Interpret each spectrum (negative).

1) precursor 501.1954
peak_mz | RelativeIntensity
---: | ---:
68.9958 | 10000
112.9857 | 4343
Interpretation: The ion is C21H34NaO12-. Another ion of the same compound would help confirm this. tR 6.5 min. CE 60.
Peaks:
- 68.9958 = CH2NaO2-
- 112.9857 = C2H2NaO4-

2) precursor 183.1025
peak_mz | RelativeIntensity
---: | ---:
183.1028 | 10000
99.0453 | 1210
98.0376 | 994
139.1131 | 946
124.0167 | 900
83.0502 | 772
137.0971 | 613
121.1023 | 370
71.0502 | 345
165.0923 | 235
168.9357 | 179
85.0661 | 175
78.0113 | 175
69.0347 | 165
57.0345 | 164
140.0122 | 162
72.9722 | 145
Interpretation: The ion is C10H15O3-. tR 6.4 min. CE 60.
Peaks:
- 57.0345 = C3H5O-
- 69.0347 = C4H5O-
- 71.0502 = C4H7O-
- 83.0502 = C5H7O-
- 85.0661 = C5H9O- (C5H6O2 lost)
- 99.0453 = C5H7O2- (C5H8O lost)
- 121.1023 = C9H13- (CH2O3 lost)
- 137.0971 = C9H13O- (CH2O2 lost)
- 139.1131 = C9H15O- (CO2 lost)
- 165.0923 = C10H13O2- (H2O lost)
- 183.1028 = precursor

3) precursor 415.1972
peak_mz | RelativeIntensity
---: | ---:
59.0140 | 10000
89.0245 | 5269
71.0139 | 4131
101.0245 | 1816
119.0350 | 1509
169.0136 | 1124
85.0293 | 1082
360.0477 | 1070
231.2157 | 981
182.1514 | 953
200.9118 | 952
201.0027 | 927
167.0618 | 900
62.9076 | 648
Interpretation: The ion is C20H31O9-. tR 6.4 min. CE 60.
Peaks:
- 59.0140 = C2H3O2-
- 71.0139 = C3H3O2-
- 85.0293 = C4H5O2-
- 89.0245 = C3H5O3-
- 101.0245 = C4H5O3-
- 119.0350 = C4H7O4-
- 169.0136 = C7H5O5-

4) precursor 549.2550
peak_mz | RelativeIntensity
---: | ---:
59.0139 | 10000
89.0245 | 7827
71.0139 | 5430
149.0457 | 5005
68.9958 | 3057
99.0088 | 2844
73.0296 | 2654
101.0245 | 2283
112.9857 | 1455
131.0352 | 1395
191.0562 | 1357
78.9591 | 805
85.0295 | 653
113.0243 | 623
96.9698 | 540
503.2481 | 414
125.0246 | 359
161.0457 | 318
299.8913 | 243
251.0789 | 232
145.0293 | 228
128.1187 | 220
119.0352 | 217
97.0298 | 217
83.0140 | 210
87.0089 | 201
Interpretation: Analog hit: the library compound | CC(C)=CCCC(C)=CCOC1OC(COC2OCC(O)(CO)C2O)C(O)C(O)C1O | [M+HCOO]- | delta +56.0262 | +C3H4O. That gives C24H40O11 ([M+HCOO]-). The formula is firmer than the structure. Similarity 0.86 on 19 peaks. tR 6.4 min. CE 60.
Peaks:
- 59.0139 = C2H3O2-
- 71.0139 = C3H3O2-
- 73.0296 = C3H5O2-
- 83.0140 = C4H3O2-
- 85.0295 = C4H5O2-
- 87.0089 = C3H3O3-
- 89.0245 = C3H5O3-
- 97.0298 = C5H5O2-
- 99.0088 = C4H3O3-
- 101.0245 = C4H5O3-
- 113.0243 = C5H5O3-
- 119.0352 = C4H7O4-
- 125.0246 = C6H5O3-
- 131.0352 = C5H7O4-
- 149.0457 = C5H9O5-
- 161.0457 = C6H9O5-
- 191.0562 = C7H11O6-

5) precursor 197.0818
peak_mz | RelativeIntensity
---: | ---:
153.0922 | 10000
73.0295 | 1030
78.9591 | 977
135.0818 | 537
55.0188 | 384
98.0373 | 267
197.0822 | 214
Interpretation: Likely formula C10H14O4 ([M-H]-, ion C10H13O4-). tR 6.4 min. CE 60.
Peaks:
- 73.0295 = C3H5O2-
- 135.0818 = C9H11O- (CH2O3 lost)
- 153.0922 = C9H13O2- (CO2 lost)
- 197.0822 = precursor

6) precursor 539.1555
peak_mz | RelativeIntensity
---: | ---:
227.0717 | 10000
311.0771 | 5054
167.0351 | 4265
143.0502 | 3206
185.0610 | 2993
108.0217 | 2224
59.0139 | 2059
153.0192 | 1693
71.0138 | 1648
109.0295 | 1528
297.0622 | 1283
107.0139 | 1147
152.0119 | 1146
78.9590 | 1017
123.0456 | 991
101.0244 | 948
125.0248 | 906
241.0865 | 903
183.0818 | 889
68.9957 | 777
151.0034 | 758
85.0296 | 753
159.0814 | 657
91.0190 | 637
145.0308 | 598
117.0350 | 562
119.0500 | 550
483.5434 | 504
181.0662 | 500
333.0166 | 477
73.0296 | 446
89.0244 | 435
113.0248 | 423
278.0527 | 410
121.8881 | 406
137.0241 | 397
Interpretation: The ion is C28H27O11-. Class: Stilbenes. tR 6.4 min. CE 60.
Peaks:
- 59.0139 = C2H3O2-
- 71.0138 = C3H3O2-
- 73.0296 = C3H5O2-
- 85.0296 = C4H5O2-
- 89.0244 = C3H5O3-
- 101.0244 = C4H5O3-
- 108.0217 = C6H4O2-•
- 109.0295 = C6H5O2-
- 113.0248 = C5H5O3-
- 117.0350 = C8H5O-
- 119.0500 = C8H7O-
- 123.0456 = C7H7O2-
- 125.0248 = C6H5O3-
- 143.0502 = C10H7O-
- 152.0119 = C7H4O4-•
- 153.0192 = C7H5O4-
- 159.0814 = C11H11O-
- 167.0351 = C8H7O4-
- 181.0662 = C13H9O-
- 183.0818 = C13H11O-
- 185.0610 = C12H9O2-
- 227.0717 = C14H11O3-
- 241.0865 = C15H13O3-
- 297.0622 = C13H13O8-
- 311.0771 = C14H15O8-

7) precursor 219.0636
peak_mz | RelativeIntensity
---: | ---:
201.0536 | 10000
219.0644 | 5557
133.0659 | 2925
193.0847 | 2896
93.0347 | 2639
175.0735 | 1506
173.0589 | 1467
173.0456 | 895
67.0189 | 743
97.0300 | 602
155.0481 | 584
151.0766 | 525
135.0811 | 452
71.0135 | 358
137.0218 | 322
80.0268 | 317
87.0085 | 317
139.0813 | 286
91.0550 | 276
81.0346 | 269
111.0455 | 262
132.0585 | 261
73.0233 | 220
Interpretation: The ion is C10H12NaO4-. Another ion of the same compound would help confirm this. tR 6.4 min. CE 60.
Peaks:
- 67.0189 = C4H3O-
- 93.0347 = C6H5O-
- 97.0300 = C5H5O2-
- 133.0659 = C9H9O- (CH3NaO3 lost)
- 135.0811 = C9H11O- (CHNaO3 lost)
- 151.0766 = C9H11O2- (CHNaO2 lost)
- 155.0481 = C9H8NaO- (CH2O2 + H2O lost)
- 173.0589 = C9H10NaO2- (CH2O2 lost)
- 175.0735 = C9H12NaO2- (CO2 lost)
- 201.0536 = C10H10NaO3- (H2O lost)
- 219.0644 = precursor

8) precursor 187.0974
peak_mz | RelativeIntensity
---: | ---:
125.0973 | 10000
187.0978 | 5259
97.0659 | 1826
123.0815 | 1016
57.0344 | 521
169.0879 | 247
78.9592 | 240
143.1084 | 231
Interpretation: Azelaic acid, C9H16O4, [M-H]-, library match (level 2). SMILES C(CCCC(=O)O)CCCC(=O)O Lipid shorthand: FA 9:1;O2. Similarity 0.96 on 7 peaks. tR 6.5 min. CE 60.
Peaks:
- 57.0344 = C3H5O-
- 97.0659 = C6H9O- (C3H6O3 lost)
- 123.0815 = C8H11O- (CH2O2 + H2O lost)
- 125.0973 = C8H13O- (CH2O3 lost)
- 143.1084 = C8H15O2- (CO2 lost)
- 169.0879 = C9H13O3- (H2O lost)
- 187.0978 = precursor

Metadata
Organism or sample type: Quercus ilex
Instrument: Thermo Q Exactive Orbitrap
Treatment: control (watered, not inoculated)
Time: day 12
Method: negative mode
Material: leaf
Sample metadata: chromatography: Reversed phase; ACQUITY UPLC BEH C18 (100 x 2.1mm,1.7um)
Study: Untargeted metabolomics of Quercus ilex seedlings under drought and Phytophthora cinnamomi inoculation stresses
